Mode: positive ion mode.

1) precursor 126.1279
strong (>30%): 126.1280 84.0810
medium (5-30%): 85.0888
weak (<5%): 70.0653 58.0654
Composition C8H16N+; not identified further. Class: Organonitrogen compounds. Eluted at 2.4 min.
Peak assignments: 70.0653 C4H8N+ loss of C4H8; 84.0810 C5H10N+ loss of C3H6; 126.1280 C8H16N+ (precursor)
Chance of each structure for C8H16N [M]+: dimethyl-bis(prop-2-enyl)azanium, C=CC[N+](C)(C)CC=C 40%; not listed 60%

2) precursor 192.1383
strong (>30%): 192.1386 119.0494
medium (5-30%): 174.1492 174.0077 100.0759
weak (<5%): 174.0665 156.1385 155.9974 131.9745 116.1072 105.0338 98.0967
Composition C12H18NO+; not identified further. Class: Benzene and substituted derivatives. Eluted at 2.4 min.
Peak assignments: 100.0759 C5H10NO+ loss of C7H8; 119.0494 C8H7O+ loss of C4H11N; 192.1386 C12H18NO+ (precursor)

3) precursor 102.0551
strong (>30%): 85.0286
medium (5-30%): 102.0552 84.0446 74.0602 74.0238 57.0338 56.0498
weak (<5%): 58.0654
Composition C4H8NO2+; not identified further. Eluted at 2.5 min.
Peak assignments: 56.0498 C3H6N+ loss of CH2O2; 57.0338 C3H5O+ loss of CH3NO; 58.0654 C3H8N+ loss of CO2; 74.0238 C2H4NO2+ loss of C2H4; 74.0602 C3H8NO+ loss of CO; 84.0446 C4H6NO+ loss of H2O; 85.0286 C4H5O2+ loss of NH3; 102.0552 C4H8NO2+ (precursor)

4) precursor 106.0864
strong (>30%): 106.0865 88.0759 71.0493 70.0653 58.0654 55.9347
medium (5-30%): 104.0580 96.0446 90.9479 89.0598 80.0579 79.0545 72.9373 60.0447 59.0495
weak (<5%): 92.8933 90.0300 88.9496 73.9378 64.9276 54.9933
Likely formula C4H11NO2 ([M+H]+, ion C4H12NO2+). Eluted at 2.5 min.
Peak assignments: 58.0654 C3H8N+ loss of CH4O2; 59.0495 C3H7O+ loss of CH5NO; 60.0447 C2H6NO+ loss of C2H6O; 70.0653 C4H8N+ loss of 2 H2O; 71.0493 C4H7O+ loss of H2O + NH3; 88.0759 C4H10NO+ loss of H2O; 89.0598 C4H9O2+ loss of NH3; 106.0865 C4H12NO2+ (precursor)
Chance of each structure for C4H11NO2 [M+H]+: 2-aminobutane-1,4-diol, NC(CO)CCO 10%; 2-Amino-2-methyl-1,3-propanediol, CC(N)(CO)CO 10%; 3-aminobutane-1,2-diol, CC(N)C(O)CO 5%; Threoninol, CC(O)C(N)CO 4%; 2-aminobutane-1,1-diol, CCC(N)C(O)O 4%; not listed 67%

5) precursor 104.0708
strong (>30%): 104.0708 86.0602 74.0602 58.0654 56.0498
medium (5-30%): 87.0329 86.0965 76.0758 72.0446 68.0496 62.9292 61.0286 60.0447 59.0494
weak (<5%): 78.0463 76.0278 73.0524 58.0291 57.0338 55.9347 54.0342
Likely formula C4H9NO2 ([M+H]+, ion C4H10NO2+). Eluted at 2.5 min.
Peak assignments: 54.0342 C3H4N+ loss of CH6O2; 56.0498 C3H6N+ loss of CH4O2; 57.0338 C3H5O+ loss of CH5NO; 58.0654 C3H8N+ loss of CH2O2; 59.0494 C3H7O+ loss of CH3NO; 60.0447 C2H6NO+ loss of C2H4O; 61.0286 C2H5O2+ loss of C2H5N; 68.0496 C4H6N+ loss of 2 H2O; 72.0446 C3H6NO+ loss of CH4O; 74.0602 C3H8NO+ loss of CH2O; 76.0758 C3H10NO+ loss of CO; 86.0602 C4H8NO+ loss of H2O; 104.0708 C4H10NO2+ (precursor)
Chance of each structure for C4H9NO2 [M+H]+: [3-(hydroxymethyl)aziridin-2-yl]methanol, OCC1NC1CO 7%; 2-(2-hydroxyethylamino)acetaldehyde, O=CCNCCO 5%; not listed 88%

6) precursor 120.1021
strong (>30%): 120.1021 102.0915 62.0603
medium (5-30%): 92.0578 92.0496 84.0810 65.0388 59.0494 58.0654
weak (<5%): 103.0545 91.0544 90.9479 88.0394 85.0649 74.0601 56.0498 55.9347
Likely formula C5H13NO2 ([M+H]+, ion C5H14NO2+). Class: Organonitrogen compounds. Eluted at 2.5 min.
Peak assignments: 58.0654 C3H8N+ loss of C2H6O2; 59.0494 C3H7O+ loss of C2H7NO; 62.0603 C2H8NO+ loss of C3H6O; 74.0601 C3H8NO+ loss of C2H6O; 84.0810 C5H10N+ loss of 2 H2O; 85.0649 C5H9O+ loss of H2O + NH3; 102.0915 C5H12NO+ loss of H2O; 120.1021 C5H14NO2+ (precursor)
Chance of each structure for C5H13NO2 [M+H]+: 2-(2-hydroxyethylamino)propan-1-ol, CC(CO)NCCO 41%; 1-(2-hydroxyethylamino)propan-1-ol, CCC(O)NCCO 3%; not listed 56%

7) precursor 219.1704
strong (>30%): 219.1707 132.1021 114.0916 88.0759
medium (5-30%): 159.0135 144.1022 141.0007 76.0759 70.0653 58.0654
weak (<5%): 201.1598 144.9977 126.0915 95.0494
Likely formula C10H22N2O3 ([M+H]+, ion C10H23N2O3+). Class: Carboxylic acids and derivatives. Eluted at 2.6 min.
Peak assignments: 58.0654 C3H8N+; 70.0653 C4H8N+; 76.0759 C3H10NO+; 88.0759 C4H10NO+; 114.0916 C6H12NO+; 132.1021 C6H14NO2+ loss of C4H9NO; 144.1022 C7H14NO2+ loss of C3H9NO; 219.1707 C10H23N2O3+ (precursor)

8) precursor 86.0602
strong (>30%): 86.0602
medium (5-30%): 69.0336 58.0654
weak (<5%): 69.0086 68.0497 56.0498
Composition C4H8NO+; not identified further. Eluted at 2.6 min.
Peak assignments: 58.0654 C3H8N+ loss of CO; 68.0497 C4H6N+ loss of H2O; 69.0336 C4H5O+ loss of NH3; 86.0602 C4H8NO+ (precursor)

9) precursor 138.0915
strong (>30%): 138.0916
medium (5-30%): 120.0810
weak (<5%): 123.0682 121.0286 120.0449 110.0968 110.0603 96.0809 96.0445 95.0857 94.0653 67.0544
Likely formula C8H11NO ([M+H]+, ion C8H12NO+). Eluted at 2.7 min.
Peak assignments: 67.0544 C5H7+ loss of C3H5NO; 94.0653 C6H8N+ loss of C2H4O; 110.0603 C6H8NO+ loss of C2H4; 120.0810 C8H10N+ loss of H2O; 123.0682 C7H9NO+•; 138.0916 C8H12NO+ (precursor)

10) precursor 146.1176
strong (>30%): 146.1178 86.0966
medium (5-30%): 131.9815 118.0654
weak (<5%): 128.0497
Composition C7H16NO2+; not identified further. Class: Carboxylic acids and derivatives. Eluted at 2.7 min.
Peak assignments: 86.0966 C5H12N+ loss of C2H4O2; 146.1178 C7H16NO2+ (precursor)

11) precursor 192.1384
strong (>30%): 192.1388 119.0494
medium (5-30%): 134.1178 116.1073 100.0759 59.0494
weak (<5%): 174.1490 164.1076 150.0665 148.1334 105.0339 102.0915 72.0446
Composition C12H18NO+; not identified further. Eluted at 2.8 min.
Peak assignments: 59.0494 C3H7O+; 100.0759 C5H10NO+ loss of C7H8; 102.0915 C5H12NO+ loss of C7H6; 116.1073 C6H14NO+ loss of C6H4; 119.0494 C8H7O+ loss of C4H11N; 192.1388 C12H18NO+ (precursor)

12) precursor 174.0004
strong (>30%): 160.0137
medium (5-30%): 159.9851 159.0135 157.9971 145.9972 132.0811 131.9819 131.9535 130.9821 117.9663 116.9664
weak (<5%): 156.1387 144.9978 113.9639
Unknown. Eluted at 2.8 min.

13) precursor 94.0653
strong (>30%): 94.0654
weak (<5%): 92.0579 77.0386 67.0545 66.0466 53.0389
Composition C6H8N+; not identified further. Class: Benzene and substituted derivatives. Eluted at 3.0 min.
Peak assignments: 53.0389 C4H5+ loss of C2H3N; 67.0545 C5H7+ loss of HCN; 77.0386 C6H5+ loss of NH3; 94.0654 C6H8N+ (precursor)

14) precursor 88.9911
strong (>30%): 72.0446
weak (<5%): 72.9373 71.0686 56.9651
No confident match or formula. Eluted at 3.1 min.

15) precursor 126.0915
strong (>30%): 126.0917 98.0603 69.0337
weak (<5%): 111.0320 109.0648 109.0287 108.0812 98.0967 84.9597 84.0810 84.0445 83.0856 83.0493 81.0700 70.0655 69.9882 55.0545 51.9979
Composition C7H12NO+; not identified further. Eluted at 3.1 min.
Peak assignments: 55.0545 C4H7+ loss of C3H5NO; 69.0337 C4H5O+ loss of C3H7N; 81.0700 C6H9+ loss of CH3NO; 84.0445 C4H6NO+ loss of C3H6; 98.0603 C5H8NO+ loss of C2H4; 98.0967 C6H12N+ loss of CO; 126.0917 C7H12NO+ (precursor)

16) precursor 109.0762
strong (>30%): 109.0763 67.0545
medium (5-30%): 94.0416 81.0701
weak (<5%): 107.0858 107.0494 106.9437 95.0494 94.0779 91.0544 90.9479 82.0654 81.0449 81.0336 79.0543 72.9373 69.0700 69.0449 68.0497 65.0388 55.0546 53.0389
Likely formula C6H8N2 ([M+H]+, ion C6H9N2+). Class: Diazines. Eluted at 3.2 min.
Peak assignments: 53.0389 C4H5+ loss of C2H4N2; 55.0546 C4H7+ loss of C2H2N2; 67.0545 C5H7+ loss of CH2N2; 69.0700 C5H9+ loss of CN2; 81.0449 C4H5N2+ loss of C2H4; 109.0763 C6H9N2+ (precursor)
Chance of each structure for C6H8N2 [M+H]+: 2,5-dimethylpyrazine, Cc1cnc(C)cn1 35%; 2,6-dimethylpyrazine, Cc1cncc(C)n1 15%; 2,3-dimethylpyrazine, Cc1nccnc1C 7%; not listed 43%

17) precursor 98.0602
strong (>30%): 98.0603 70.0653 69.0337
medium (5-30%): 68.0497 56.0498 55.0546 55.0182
Composition C5H8NO+; not identified further. Eluted at 3.5 min.
Peak assignments: 55.0182 C3H3O+ loss of C2H5N; 55.0546 C4H7+ loss of HNCO; 56.0498 C3H6N+ loss of C2H2O; 68.0497 C4H6N+ loss of CH2O; 69.0337 C4H5O+ loss of CH3N; 70.0653 C4H8N+ loss of CO; 98.0603 C5H8NO+ (precursor)

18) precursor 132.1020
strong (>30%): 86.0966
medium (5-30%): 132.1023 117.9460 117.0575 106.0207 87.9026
Likely formula C6H13NO2 ([M+H]+, ion C6H14NO2+). Class: Carboxylic acids and derivatives. Eluted at 3.8 min.
Peak assignments: 86.0966 C5H12N+ loss of CH2O2; 132.1023 C6H14NO2+ (precursor)
Chance of each structure for C6H13NO2 [M+H]+: Isoleucine, CCC(C)C(N)C(=O)O 30%; Leucine, CC(C)CC(N)C(=O)O 5%; not listed 65%

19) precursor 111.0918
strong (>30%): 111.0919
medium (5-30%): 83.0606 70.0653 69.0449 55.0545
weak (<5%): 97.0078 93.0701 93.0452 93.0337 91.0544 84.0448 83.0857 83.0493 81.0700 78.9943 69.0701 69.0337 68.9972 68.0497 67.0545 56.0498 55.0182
Composition C6H11N2+; not identified further. Eluted at 3.8 min.
Peak assignments: 55.0545 C4H7+ loss of C2H4N2; 56.0498 C3H6N+ loss of C3H5N; 67.0545 C5H7+ loss of CH4N2; 68.0497 C4H6N+ loss of C2H5N; 69.0449 C3H5N2+ loss of C3H6; 69.0701 C5H9+ loss of CH2N2; 70.0653 C4H8N+ loss of C2H3N; 83.0606 C4H7N2+ loss of C2H4; 111.0919 C6H11N2+ (precursor)

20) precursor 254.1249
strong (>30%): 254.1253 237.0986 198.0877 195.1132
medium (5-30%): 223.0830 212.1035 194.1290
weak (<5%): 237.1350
Likely formula C10H15N5O3 ([M+H]+, ion C10H16N5O3+). Eluted at 4.1 min.
Peak assignments: 198.0877 C8H12N3O3+ loss of C2H4N2; 212.1035 C9H14N3O3+ loss of CH2N2; 223.0830 C9H11N4O3+ loss of CH5N; 237.0986 C10H13N4O3+ loss of NH3; 254.1253 C10H16N5O3+ (precursor)

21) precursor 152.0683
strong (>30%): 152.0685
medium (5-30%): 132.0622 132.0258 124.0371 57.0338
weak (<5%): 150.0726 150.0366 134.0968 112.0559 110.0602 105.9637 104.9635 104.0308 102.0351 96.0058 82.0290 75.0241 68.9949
Composition C6H11NNaO2+; not identified further. Another ion of the same compound would help confirm this. Eluted at 4.1 min.
Peak assignments: 57.0338 C3H5O+ loss of C3H6NNaO; 68.9949 CH2NaO2+ loss of C5H9N; 82.0290 C4H4NO+ loss of C2H7NaO; 110.0602 C6H8NO+ loss of H3NaO; 124.0371 C4H7NNaO2+ loss of C2H4; 152.0685 C6H11NNaO2+ (precursor)

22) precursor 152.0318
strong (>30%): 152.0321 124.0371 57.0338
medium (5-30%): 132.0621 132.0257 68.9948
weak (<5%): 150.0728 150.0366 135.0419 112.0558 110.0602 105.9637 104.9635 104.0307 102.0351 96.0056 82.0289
Composition C5H7NNaO3+; not identified further. Another ion of the same compound would help confirm this. Eluted at 4.1 min.
Peak assignments: 57.0338 C3H5O+ loss of C2H2NNaO2; 68.9948 CH2NaO2+ loss of C4H5NO; 82.0289 C4H4NO+ loss of CH3NaO2; 96.0056 C2H3NNaO2+ loss of C3H4O; 124.0371 C4H7NNaO2+ loss of CO; 152.0321 C5H7NNaO3+ (precursor)

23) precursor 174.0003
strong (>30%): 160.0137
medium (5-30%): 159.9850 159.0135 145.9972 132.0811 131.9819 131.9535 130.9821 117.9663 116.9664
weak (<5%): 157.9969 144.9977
No annotation. Eluted at 4.6 min.

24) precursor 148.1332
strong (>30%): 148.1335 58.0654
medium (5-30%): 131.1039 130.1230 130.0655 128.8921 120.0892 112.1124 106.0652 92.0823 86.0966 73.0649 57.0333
Likely formula C7H17NO2 ([M+H]+, ion C7H18NO2+). Eluted at 4.8 min.
Peak assignments: 57.0333 C3H5O+ loss of C4H13NO; 58.0654 C3H8N+ loss of C4H10O2; 73.0649 C4H9O+ loss of C3H9NO; 86.0966 C5H12N+ loss of C2H6O2; 112.1124 C7H14N+ loss of 2 H2O; 130.1230 C7H16NO+ loss of H2O; 148.1335 C7H18NO2+ (precursor)
Chance of each structure for C7H17NO2 [M+H]+: 3-(3-hydroxypropylamino)butan-2-ol, CC(O)C(C)NCCCO 10%; not listed 90%

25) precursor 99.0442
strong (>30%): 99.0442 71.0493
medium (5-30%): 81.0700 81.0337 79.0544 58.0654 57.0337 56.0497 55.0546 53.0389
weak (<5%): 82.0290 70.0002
Composition C5H7O2+; not identified further. Eluted at 4.9 min.
Peak assignments: 53.0389 C4H5+ loss of CH2O2; 55.0546 C4H7+ loss of CO2; 57.0337 C3H5O+ loss of C2H2O; 71.0493 C4H7O+ loss of CO; 81.0337 C5H5O+ loss of H2O; 99.0442 C5H7O2+ (precursor)
Chance of each structure: Levulinic acid, CC(=O)CCC(=O)O as [M+H-H2O]+ 30%; 2-methylbut-2-enedial, CC(C=O)=CC=O as [M+H]+ 5%; alpha-Angelica lactone, CC1=CCC(=O)O1 as [M+H]+ 3%; not listed 62%

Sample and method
Mass spectrometer: Q Exactive HF
Study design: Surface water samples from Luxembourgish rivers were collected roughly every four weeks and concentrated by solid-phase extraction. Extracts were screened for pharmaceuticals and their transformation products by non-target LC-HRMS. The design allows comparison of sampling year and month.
Material: river surface water
Setting: river, Luxembourg monitoring
Extract: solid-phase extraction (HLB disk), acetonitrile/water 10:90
Method: LC-HRMS Q Exactive HF, positive mode
Dataset: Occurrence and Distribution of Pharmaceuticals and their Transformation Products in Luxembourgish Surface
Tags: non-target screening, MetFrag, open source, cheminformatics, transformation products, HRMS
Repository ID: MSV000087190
